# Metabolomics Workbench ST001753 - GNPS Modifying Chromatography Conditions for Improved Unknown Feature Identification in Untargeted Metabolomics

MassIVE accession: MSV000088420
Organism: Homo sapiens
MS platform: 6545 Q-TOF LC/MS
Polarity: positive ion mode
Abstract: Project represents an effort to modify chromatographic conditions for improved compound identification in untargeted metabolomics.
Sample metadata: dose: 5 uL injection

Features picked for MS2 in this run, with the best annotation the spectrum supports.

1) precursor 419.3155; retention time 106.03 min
strong (>30%): 57.071 [C4H9+] 71.086 [C5H11+] 85.101 [C6H13+] 149.022 [C8H5O3+]
medium (5-30%): 43.019 43.055 [C3H7+] 72.089 86.102 127.147 [C9H19+] 150.026 155.103
weak (<5%): 45.046 108.041 111.078 120.088 199.075 293.177 384.290
Assignment: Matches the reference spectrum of Bis(3,5,5-trimethylhexyl) phthalate. Formula C26H42O4, ion [M+H]+, structure CC(CCOC(=O)c1ccccc1C(=O)OCCC(C)CC(C)(C)C)CC(C)(C)C. Alternative with the same formula: Diisononyl phthalate (CC(C)CCCCCCOC(=O)c1ccccc1C(=O)OCCCCCCC(C)C).

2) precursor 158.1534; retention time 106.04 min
strong (>30%): 46.029 [CH4NO+ (loss of C8H16)] 57.070 [C4H9+ (loss of C5H11NO)]
medium (5-30%): 41.038 [C3H5+ (loss of C6H15NO)] 42.041 43.017 [C2H3O+ (loss of C7H17N)] 98.059 102.089
weak (<5%): 46.065 92.057
Assignment: Likely formula C9H19NO ([M+H]+, ion C9H20NO+).

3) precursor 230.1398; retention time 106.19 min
strong (>30%): 124.086 [C6H10N3+ (loss of C6H6N2)] 230.139 [precursor]
medium (5-30%): 42.035 [C2H4N+ (loss of C10H12N4)] 57.069 [C4H9+ (loss of C8H7N5)] 82.066 [C5H8N+ (loss of C7H8N4)] 107.061 [C6H7N2+ (loss of C6H9N3)] 148.085 149.083 [C7H9N4+ (loss of C5H7N)] 189.112 [C10H13N4+ (loss of C2H3N)]
weak (<5%): 43.054 [C3H7+ (loss of C9H9N5)] 44.049 59.059 66.034 [C4H4N+ (loss of C8H12N4)] 88.065 111.078 131.083 177.166 213.185
Assignment: Composition C12H16N5+; not identified further. Likely class: Diazines.

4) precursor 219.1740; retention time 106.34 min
strong (>30%): 57.070 [C4H9+ (loss of C11H14O)] 219.173 [precursor]
medium (5-30%): 41.039 [C3H5+ (loss of C12H18O)] 43.018 [C2H3O+ (loss of C13H20)] 45.033 [C2H5O+ (loss of C13H18)] 145.102 [C11H13+ (loss of C4H10O)] 160.122 161.133 [C12H17+ (loss of C3H6O)] 163.110 172.122 203.145
weak (<5%): 77.038 158.102 159.118 188.108
Assignment: Likely formula C15H22O ([M+H]+, ion C15H23O+). Likely class: Benzene and substituted derivatives.

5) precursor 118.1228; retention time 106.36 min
strong (>30%): 44.050 [C2H6N+ (loss of C4H10O)] 45.034 [C2H5O+ (loss of C4H11N)] 72.081 [C4H10N+ (loss of C2H6O)] 100.112 [C6H14N+ (loss of H2O)]
medium (5-30%): 46.065 [C2H8N+ (loss of C4H8O)] 58.066 [C3H8N+ (loss of C3H8O)] 59.073 74.096 [C4H12N+ (loss of C2H4O)] 118.123 [precursor]
weak (<5%): 68.047 70.064 [C4H8N+ (loss of C2H8O)]
Assignment: Putatively N,N-Diethylethanolamine (C6H15NO, [M+H]+): CCN(CC)CCO. Belongs to Organic nitrogen compounds / Organonitrogen compounds.

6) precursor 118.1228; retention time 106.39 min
strong (>30%): 44.050 [C2H6N+ (loss of C4H10O)] 45.034 [C2H5O+ (loss of C4H11N)] 72.081 [C4H10N+ (loss of C2H6O)] 100.112 [C6H14N+ (loss of H2O)] 118.123 [precursor]
medium (5-30%): 46.065 [C2H8N+ (loss of C4H8O)] 58.066 [C3H8N+ (loss of C3H8O)] 59.073 74.097 [C4H12N+ (loss of C2H4O)]
weak (<5%): 60.045 70.064 [C4H8N+ (loss of C2H8O)]
Assignment: [M+H]+ of N,N-Diethylethanolamine (C6H15NO); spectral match. CCN(CC)CCO

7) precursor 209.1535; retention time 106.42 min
strong (>30%): 55.017 [C3H3O+ (loss of C10H18O)] 55.054 [C4H7+ (loss of C9H14O2)] 79.055 [C6H7+ (loss of C7H14O2)] 81.070 [C6H9+ (loss of C7H12O2)] 83.085 [C6H11+ (loss of C7H10O2)] 93.069 [C7H9+ (loss of C6H12O2)] 107.084 149.093
medium (5-30%): 41.038 [C3H5+ (loss of C10H16O2)] 67.053 69.069 [C5H9+ (loss of C8H12O2)] 85.027 [C4H5O2+ (loss of C9H16)] 95.086 [C7H11+ (loss of C6H10O2)] 111.079 121.102 131.086 [C10H11+ (loss of C3H10O2)] 152.106 188.876
Assignment: Composition C13H21O2+; not identified further.

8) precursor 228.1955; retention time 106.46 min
strong (>30%): 55.055 [C4H7+ (loss of C9H19NO2)] 67.054 [C5H7+ (loss of C8H19NO2)] 69.070 [C5H9+ (loss of C8H17NO2)] 81.069 [C6H9+ (loss of C7H17NO2)] 95.085 [C7H11+ (loss of C6H15NO2)] 97.101 [C7H13+ (loss of C6H13NO2)] 109.100 [C8H13+ (loss of C5H13NO2)] 119.083
medium (5-30%): 43.055 [C3H7+ (loss of C10H19NO2)] 83.085 [C6H11+ (loss of C7H15NO2)] 95.104 102.087 108.087 113.097 [C7H13O+ (loss of C6H13NO)] 123.117 [C9H15+ (loss of C4H11NO2)] 133.102 [C10H13+ (loss of C3H13NO2)] 135.114 137.095
Assignment: Composition C13H26NO2+; not identified further.

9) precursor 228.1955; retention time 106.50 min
strong (>30%): 67.054 [C5H7+ (loss of C8H19NO2)] 69.071 [C5H9+ (loss of C8H17NO2)] 81.071 [C6H9+ (loss of C7H17NO2)] 83.085 [C6H11+ (loss of C7H15NO2)] 95.086 [C7H11+ (loss of C6H15NO2)] 109.100
medium (5-30%): 55.056 72.052 79.053 [C6H7+ (loss of C7H19NO2)] 85.101 [C6H13+ (loss of C7H13NO2)] 91.054 [C7H7+ (loss of C6H19NO2)] 97.102 [C7H13+ (loss of C6H13NO2)] 107.086 108.041 133.100 [C10H13+ (loss of C3H13NO2)] 147.116 [C11H15+ (loss of C2H11NO2)] 175.148 [C13H19+ (loss of 2 H2O + NH3)] 191.924
Assignment: Composition C13H26NO2+; not identified further.

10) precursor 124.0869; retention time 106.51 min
strong (>30%): 42.034 [C2H4N+ (loss of C4H6N2)] 83.061 [C4H7N2+ (loss of C2H3N)] 124.086 [precursor]
medium (5-30%): 55.054 [C4H7+ (loss of C2H3N3)] 107.059
weak (<5%): 43.019 53.033 56.058 66.031 80.048 [C5H6N+ (loss of CH4N2)] 84.061 96.040
Assignment: Composition C6H10N3+; not identified further.

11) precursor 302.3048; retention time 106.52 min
strong (>30%): 302.305 [precursor]
medium (5-30%): 46.065 [C2H8N+] 71.085 [C5H11+] 88.075 [C4H10NO+] 102.089 106.085 284.294 [C18H38NO+ (loss of H2O)]
weak (<5%): 45.034 [C2H5O+] 45.044 45.904 57.071 [C4H9+] 181.086 240.269 [C16H34N+ (loss of C2H6O2)] 243.155 245.128 256.261 258.275 284.252
Assignment: Composition C18H40NO2+; not identified further.
Possible structures (probability): stearic acid, CCCCCCCCCCCCCCCCCC(=O)O as [M+NH4]+ 0.30; 2,2'-(Tetradecylimino)diethanol, CCCCCCCCCCCCCCN(CCO)CCO as [M+H]+ 0.24; something else 0.46

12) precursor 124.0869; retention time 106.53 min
strong (>30%): 42.034 [C2H4N+ (loss of C4H6N2)] 83.061 [C4H7N2+ (loss of C2H3N)] 124.087 [precursor]
medium (5-30%): 43.019 66.032 67.054 [C5H7+ (loss of CH3N3)] 81.055
weak (<5%): 58.066 96.044 107.058
Assignment: Composition C6H10N3+; not identified further.

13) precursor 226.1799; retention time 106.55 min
strong (>30%): 55.054 [C4H7+ (loss of C9H17NO2)] 57.070 [C4H9+ (loss of C9H15NO2)] 67.055 [C5H7+ (loss of C8H17NO2)] 69.070 [C5H9+ (loss of C8H15NO2)] 79.054 [C6H7+ (loss of C7H17NO2)] 81.069 [C6H9+ (loss of C7H15NO2)] 83.086 [C6H11+ (loss of C7H13NO2)] 93.069 95.085 [C7H11+ (loss of C6H13NO2)] 131.085 163.146
medium (5-30%): 61.029 71.085 [C5H11+ (loss of C8H13NO2)] 85.064 [C5H9O+ (loss of C8H15NO)] 97.103 108.087 124.113 [C8H14N+ (loss of C5H10O2)] 133.100
Assignment: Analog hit: FA 13:1;O2 | [M+H-H2O]+ | delta -0.9840 | +HN -O. That gives C13H24NO2+. Treat the relationship as a lead only.

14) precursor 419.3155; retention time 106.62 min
strong (>30%): 57.070 [C4H9+] 71.086 [C5H11+] 85.102 [C6H13+] 149.023 [C8H5O3+]
medium (5-30%): 43.055 [C3H7+] 72.089 133.100 161.848 167.035 [C8H7O4+]
weak (<5%): 65.039 96.077 144.171 285.172 311.009 402.163
Assignment: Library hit: Bis(3,5,5-trimethylhexyl) phthalate; C26H42O4; [M+H]+; CC(CCOC(=O)c1ccccc1C(=O)OCCC(C)CC(C)(C)C)CC(C)(C)C. Regioisomers cannot be ruled out by MS2.

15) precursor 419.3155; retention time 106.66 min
strong (>30%): 57.070 [C4H9+] 71.086 [C5H11+] 85.101 [C6H13+] 149.023 [C8H5O3+]
medium (5-30%): 41.039 43.054 [C3H7+] 58.072 74.095 127.148 [C9H19+]
weak (<5%): 46.048 59.059 86.105 167.034 [C8H7O4+] 206.111 294.232
Assignment: Bis(3,5,5-trimethylhexyl) phthalate, C26H42O4, [M+H]+, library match (level 2). SMILES CC(CCOC(=O)c1ccccc1C(=O)OCCC(C)CC(C)(C)C)CC(C)(C)C Stereochemistry is not determined.

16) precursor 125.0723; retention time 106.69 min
strong (>30%): 42.034 [C2H4N+ (loss of C4H5NO)] 84.045
medium (5-30%): 41.039 [C3H5+ (loss of C3H4N2O)] 55.054 [C4H7+ (loss of C2H2N2O)] 66.034 [C4H4N+ (loss of C2H5NO)] 69.032 [C4H5O+ (loss of C2H4N2)] 79.054 91.055
weak (<5%): 43.017 43.036 67.029 83.087 93.056 95.047 107.060 [C6H7N2+ (loss of H2O)]
Assignment: Composition C6H9N2O+; not identified further.

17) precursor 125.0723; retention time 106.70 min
strong (>30%): 42.034 [C2H4N+ (loss of C4H5NO)] 84.045 [C4H6NO+ (loss of C2H3N)]
medium (5-30%): 43.018 [C2H3O+ (loss of C4H6N2)] 43.037 44.013 [CH2NO+ (loss of C5H7N)] 55.054 [C4H7+ (loss of C2H2N2O)] 69.045 [C3H5N2+ (loss of C3H4O)] 81.068 83.084 97.075 [C5H9N2+ (loss of CO)] 98.041 107.061 [C6H7N2+ (loss of H2O)] 125.071 [precursor]
weak (<5%): 41.039 [C3H5+ (loss of C3H4N2O)] 69.071 83.060
Assignment: Composition C6H9N2O+; not identified further.

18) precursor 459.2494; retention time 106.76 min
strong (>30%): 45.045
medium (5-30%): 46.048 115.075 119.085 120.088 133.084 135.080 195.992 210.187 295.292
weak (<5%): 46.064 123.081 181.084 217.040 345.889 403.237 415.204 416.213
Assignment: No annotation.

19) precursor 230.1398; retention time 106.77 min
strong (>30%): 124.087 [C6H10N3+ (loss of C6H6N2)] 230.139 [precursor]
medium (5-30%): 42.034 [C2H4N+ (loss of C10H12N4)] 82.066 107.061 148.085 149.081 [C7H9N4+ (loss of C5H7N)] 189.111
weak (<5%): 57.071 [C4H9+ (loss of C8H7N5)] 59.060 66.034 [C4H4N+ (loss of C8H12N4)] 71.086 93.069 [C7H9+ (loss of C5H7N5)] 161.065
Assignment: Composition C12H16N5+; not identified further. Likely class: Diazines.

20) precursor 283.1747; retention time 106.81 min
strong (>30%): 45.034 [C2H5O+] 89.059 [C4H9O2+ (loss of C8H18O5)]
medium (5-30%): 71.086 [C5H11+] 73.040 109.064 [C7H9O+ (loss of C5H18O6)] 133.085 149.132 [C11H17+ (loss of CH10O7)] 177.084
weak (<5%): 57.069 87.043 93.068 122.101 123.082 197.082 283.178
Assignment: [M+H]+ of C12H26O7: Hexaethylene glycol, OCCOCCOCCOCCOCCOCCO, or an isomer much like it.
Possible structures for C12H26O7 [M+H]+ (probability): Hexaethylene glycol, OCCOCCOCCOCCOCCOCCO 0.47; something else 0.53

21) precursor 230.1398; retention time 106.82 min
strong (>30%): 124.087 [C6H10N3+ (loss of C6H6N2)] 230.139 [precursor]
medium (5-30%): 44.051 82.065 [C5H8N+ (loss of C7H8N4)] 107.061 [C6H7N2+ (loss of C6H9N3)] 148.086 [C8H10N3+ (loss of C4H6N2)] 149.083 [C7H9N4+ (loss of C5H7N)] 189.112 [C10H13N4+ (loss of C2H3N)]
weak (<5%): 41.038 [C3H5+ (loss of C9H11N5)] 42.033 62.060 69.069 85.102 95.046 172.089 188.139 202.217
Assignment: Composition C12H16N5+; not identified further. Likely class: Diazines.

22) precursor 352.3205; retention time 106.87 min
strong (>30%): 81.070 [C6H9+] 83.085 [C6H11+] 95.084 109.101 [C8H13+] 123.116 [C9H15+] 335.293 [C22H39O2+ (loss of NH3)]
medium (5-30%): 69.071 [C5H9+] 71.049 [C4H7O+] 93.068 99.079 [C6H11O+] 111.116 [C8H15+] 120.088 121.101 [C9H13+] 128.141 135.114 141.126 142.158 317.286
Assignment: Composition C22H42NO2+; not identified further.

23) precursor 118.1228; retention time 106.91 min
strong (>30%): 44.050 [C2H6N+ (loss of C4H10O)] 45.034 [C2H5O+ (loss of C4H11N)] 72.081 [C4H10N+ (loss of C2H6O)] 100.112 [C6H14N+ (loss of H2O)]
medium (5-30%): 46.066 [C2H8N+ (loss of C4H8O)] 58.066 [C3H8N+ (loss of C3H8O)] 59.073 74.097 [C4H12N+ (loss of C2H4O)] 118.122 [precursor]
weak (<5%): 70.065 [C4H8N+ (loss of C2H8O)] 90.091
Assignment: Level 2: N,N-Diethylethanolamine | C6H15NO | [M+H]+ | CCN(CC)CCO Regioisomers cannot be ruled out by MS2.

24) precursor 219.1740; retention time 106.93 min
strong (>30%): 57.070 [C4H9+ (loss of C11H14O)] 219.175 [precursor]
medium (5-30%): 119.084 [C9H11+ (loss of C6H12O)] 163.111 [C11H15O+ (loss of C4H8)] 203.141
weak (<5%): 59.049 [C3H7O+ (loss of C12H16)] 79.052 133.101 135.077 145.098 149.136
Assignment: Composition C15H23O+; not identified further.
Possible structures for C15H22O [M+H]+ (probability): C=C1C=C(C(C)(C)C)C(=O)C(C(C)(C)C)=C1 0.17; 3,5-Di-tert-butylbenzaldehyde, CC(C)(C)c1cc(C=O)cc(C(C)(C)C)c1 0.05; something else 0.78

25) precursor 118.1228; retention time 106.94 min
strong (>30%): 44.050 [C2H6N+ (loss of C4H10O)] 45.034 [C2H5O+ (loss of C4H11N)] 72.081 [C4H10N+ (loss of C2H6O)] 100.112 [C6H14N+ (loss of H2O)]
medium (5-30%): 46.066 [C2H8N+ (loss of C4H8O)] 58.065 [C3H8N+ (loss of C3H8O)] 59.073 74.097 [C4H12N+ (loss of C2H4O)] 118.123 [precursor]
weak (<5%): 90.091
Assignment: N,N-Diethylethanolamine, C6H15NO, [M+H]+, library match (level 2). SMILES CCN(CC)CCO Stereochemistry is not determined.

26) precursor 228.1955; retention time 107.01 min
strong (>30%): 55.054 [C4H7+ (loss of C9H19NO2)] 67.054 [C5H7+ (loss of C8H19NO2)] 69.071 [C5H9+ (loss of C8H17NO2)] 81.069 [C6H9+ (loss of C7H17NO2)] 83.086 [C6H11+ (loss of C7H15NO2)] 95.085 [C7H11+ (loss of C6H15NO2)] 109.101 [C8H13+ (loss of C5H13NO2)]
medium (5-30%): 43.054 [C3H7+ (loss of C10H19NO2)] 56.057 57.034 [C3H5O+ (loss of C10H21NO)] 71.051 93.069 [C7H9+ (loss of C6H17NO2)] 105.067 110.067 149.134 151.145 210.149 211.149
Assignment: Composition C13H26NO2+; not identified further.

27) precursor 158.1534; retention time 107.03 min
strong (>30%): 46.030 [CH4NO+ (loss of C8H16)] 57.070 [C4H9+ (loss of C5H11NO)]
medium (5-30%): 41.038 [C3H5+ (loss of C6H15NO)] 91.053 102.091 [C5H12NO+ (loss of C4H8)]
weak (<5%): 46.055 73.037
Assignment: Likely formula C9H19NO ([M+H]+, ion C9H20NO+). Likely class: Carboxylic acids and derivatives.

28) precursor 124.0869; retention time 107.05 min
strong (>30%): 42.034 [C2H4N+ (loss of C4H6N2)] 83.061 [C4H7N2+ (loss of C2H3N)] 124.086 [precursor]
medium (5-30%): 79.055 107.060 [C6H7N2+ (loss of NH3)]
weak (<5%): 44.057 68.046 77.037 81.071 94.072 96.041
Assignment: Composition C6H10N3+; not identified further.

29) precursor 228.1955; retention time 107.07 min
strong (>30%): 55.054 [C4H7+ (loss of C9H19NO2)] 67.054 [C5H7+ (loss of C8H19NO2)] 81.070 [C6H9+ (loss of C7H17NO2)] 95.086 [C7H11+ (loss of C6H15NO2)] 109.101 [C8H13+ (loss of C5H13NO2)]
medium (5-30%): 41.040 43.019 [C2H3O+ (loss of C11H23NO)] 45.034 [C2H5O+ (loss of C11H21NO)] 69.071 [C5H9+ (loss of C8H17NO2)] 79.053 [C6H7+ (loss of C7H19NO2)] 83.086 [C6H11+ (loss of C7H15NO2)] 93.067 97.101 [C7H13+ (loss of C6H13NO2)] 102.093 107.083 119.085 [C9H11+ (loss of C4H15NO2)] 175.143
weak (<5%): 141.087
Assignment: Composition C13H26NO2+; not identified further.
